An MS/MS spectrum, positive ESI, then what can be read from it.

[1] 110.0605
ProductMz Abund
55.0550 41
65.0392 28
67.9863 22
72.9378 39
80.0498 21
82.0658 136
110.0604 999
The ion is C6H8NO+. Estimated probability 0.91. Elutes at 0.6 min.
Peak formulas, by exact mass: 110.0604 C6H8NO+ precursor | 82.0658 C5H8N+ (loss of CO) | 80.0498 C5H6N+ (loss of CH2O) | 65.0392 C5H5+ (loss of CH3NO) | 55.0550 C4H7+ (loss of C2HNO)

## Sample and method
Species: Mus musculus
MS platform: Q Exactive
Preparation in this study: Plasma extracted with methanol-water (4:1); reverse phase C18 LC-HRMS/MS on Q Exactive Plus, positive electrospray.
Material: blood plasma
Strain: C57Bl/6j
Health: healthy
Treatment: control diet
Extract: methanol-water (4:1)
Method: C18 positive, Q Exactive Plus
Data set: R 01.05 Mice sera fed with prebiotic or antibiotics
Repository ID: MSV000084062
